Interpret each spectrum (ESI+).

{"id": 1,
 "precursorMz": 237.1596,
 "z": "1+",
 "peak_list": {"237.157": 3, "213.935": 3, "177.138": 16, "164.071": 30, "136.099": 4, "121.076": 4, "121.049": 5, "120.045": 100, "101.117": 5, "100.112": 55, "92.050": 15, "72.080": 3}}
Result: C13H20N2O2, seen as [M+H]+. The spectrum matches Procaine, CCN(CC)CCOC(=O)c1ccc(N)cc1 (MSI level 2). (Benzenoids / Benzene and substituted derivatives). RT = 294 s.
Peak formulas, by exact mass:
- 164.071: C9H10NO2+
- 120.045: C7H6NO+
- 100.112: C6H14N+
- 92.050: C6H6N+
- 72.080: C4H10N+

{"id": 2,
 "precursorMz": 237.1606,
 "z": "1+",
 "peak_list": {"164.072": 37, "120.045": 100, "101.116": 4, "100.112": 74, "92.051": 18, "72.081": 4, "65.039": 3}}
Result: Putatively Procaine (C13H20N2O2, [M+H]+): CCN(CC)CCOC(=O)c1ccc(N)cc1. (Benzenoids / Benzene and substituted derivatives). RT = 290 s.
Peak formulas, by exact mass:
- 164.072: C9H10NO2+
- 120.045: C7H6NO+
- 100.112: C6H14N+
- 92.051: C6H6N+
- 72.081: C4H10N+
- 65.039: C5H5+

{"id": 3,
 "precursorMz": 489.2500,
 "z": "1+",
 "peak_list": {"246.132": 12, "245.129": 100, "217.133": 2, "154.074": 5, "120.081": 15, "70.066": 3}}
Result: Composition C28H33N4O4+; not identified further. Likely class: Carboxylic acids and derivatives. (p = 1.00). RT = 291 s.
Peak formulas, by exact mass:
- 245.129: C14H17N2O2+
- 120.081: C8H10N+

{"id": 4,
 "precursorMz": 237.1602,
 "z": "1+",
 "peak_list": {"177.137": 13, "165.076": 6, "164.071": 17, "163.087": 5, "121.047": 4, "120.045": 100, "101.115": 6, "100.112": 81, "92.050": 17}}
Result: Level 2: Procaine | C13H20N2O2 | [M+H]+ | C(=O)(OCCN(CC)CC)c1ccc(N)cc1. Belongs to Benzene and substituted derivatives. RT = 291 s.
Peak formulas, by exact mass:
- 164.071: C9H10NO2+
- 120.045: C7H6NO+
- 100.112: C6H14N+
- 92.050: C6H6N+

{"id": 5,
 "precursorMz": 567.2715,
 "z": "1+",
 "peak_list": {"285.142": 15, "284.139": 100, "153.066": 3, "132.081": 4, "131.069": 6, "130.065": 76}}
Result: Composition C32H35N6O4+; not identified further. Likely class: Carboxylic acids and derivatives. (p = 1.00). RT = 284 s.
Peak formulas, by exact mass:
- 130.065: C9H8N+

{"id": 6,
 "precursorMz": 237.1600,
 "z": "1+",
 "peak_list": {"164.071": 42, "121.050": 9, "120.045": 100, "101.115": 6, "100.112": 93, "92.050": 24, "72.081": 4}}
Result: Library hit: Procaine; C13H20N2O2; [M+H]+; C(C)N(CC)CCOC(=O)c1ccc(N)cc1. Class: Benzenoids / Benzene and substituted derivatives. RT = 290 s.
Peak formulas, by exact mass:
- 164.071: C9H10NO2+
- 120.045: C7H6NO+
- 100.112: C6H14N+
- 92.050: C6H6N+
- 72.081: C4H10N+

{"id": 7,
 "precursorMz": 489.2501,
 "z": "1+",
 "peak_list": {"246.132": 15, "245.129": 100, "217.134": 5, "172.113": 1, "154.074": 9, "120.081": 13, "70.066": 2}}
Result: Composition C28H33N4O4+; not identified further. Likely class: Carboxylic acids and derivatives. (p = 1.00). RT = 276 s.
Peak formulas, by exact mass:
- 245.129: C14H17N2O2+
- 217.134: C13H17N2O+
- 120.081: C8H10N+

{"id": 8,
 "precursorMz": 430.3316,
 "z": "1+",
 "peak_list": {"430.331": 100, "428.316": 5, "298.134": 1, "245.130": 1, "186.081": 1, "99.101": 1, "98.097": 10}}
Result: Likely formula C27H43NO3 ([M+H]+, ion C27H44NO3+). (p = 0.94). RT = 277 s.
Peak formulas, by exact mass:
- 430.331: C27H44NO3+ precursor
- 98.097: C6H12N+

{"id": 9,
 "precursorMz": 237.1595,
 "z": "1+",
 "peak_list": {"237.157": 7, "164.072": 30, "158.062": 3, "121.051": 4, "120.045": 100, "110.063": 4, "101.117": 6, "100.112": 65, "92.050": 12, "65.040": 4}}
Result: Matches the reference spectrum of Procaine. Formula C13H20N2O2, ion [M+H]+, structure CCN(CC)CCOC(=O)c1ccc(N)cc1. Compound class: Benzene and substituted derivatives. RT = 297 s.
Peak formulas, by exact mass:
- 164.072: C9H10NO2+
- 120.045: C7H6NO+
- 100.112: C6H14N+
- 92.050: C6H6N+

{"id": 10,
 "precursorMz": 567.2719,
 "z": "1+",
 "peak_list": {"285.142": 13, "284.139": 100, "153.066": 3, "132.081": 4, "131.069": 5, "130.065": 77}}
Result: Composition C32H35N6O4+; not identified further. Likely class: Carboxylic acids and derivatives. (p = 1.00). RT = 285 s.
Peak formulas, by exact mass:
- 130.065: C9H8N+

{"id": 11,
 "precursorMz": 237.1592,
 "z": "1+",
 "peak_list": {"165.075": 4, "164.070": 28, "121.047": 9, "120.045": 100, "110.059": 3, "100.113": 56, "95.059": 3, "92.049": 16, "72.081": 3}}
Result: [M+H]+ of Procaine (C13H20N2O2); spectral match. CCN(CC)CCOC(=O)c1ccc(N)cc1. Class: Benzene and substituted derivatives. RT = 278 s.
Peak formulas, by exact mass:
- 120.045: C7H6NO+
- 100.113: C6H14N+
- 92.049: C6H6N+
- 72.081: C4H10N+

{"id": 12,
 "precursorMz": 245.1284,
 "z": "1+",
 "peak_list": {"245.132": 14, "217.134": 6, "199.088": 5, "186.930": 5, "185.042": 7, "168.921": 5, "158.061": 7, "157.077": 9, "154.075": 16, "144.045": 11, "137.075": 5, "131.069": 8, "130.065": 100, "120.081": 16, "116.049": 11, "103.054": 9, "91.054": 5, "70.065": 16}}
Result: Composition C14H17N2O2+; not identified further. Likely class: Carboxylic acids and derivatives. (p = 0.99). RT = 281 s.
Peak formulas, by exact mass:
- 245.132: C14H17N2O2+ precursor
- 217.134: C13H17N2O+
- 199.088: C12H11N2O+
- 158.061: C10H8NO+
- 157.077: C10H9N2+
- 154.075: C7H10N2O2+•
- 144.045: C9H6NO+
- 130.065: C9H8N+
- 120.081: C8H10N+
- 116.049: C8H6N+
- 91.054: C7H7+
- 70.065: C4H8N+

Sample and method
Organism: Streptomyces sp. BRA-346
Acquired on: ESI-qQTOF Impact II
This injection: treatment: no elicitor (control); medium: A1 medium
Title: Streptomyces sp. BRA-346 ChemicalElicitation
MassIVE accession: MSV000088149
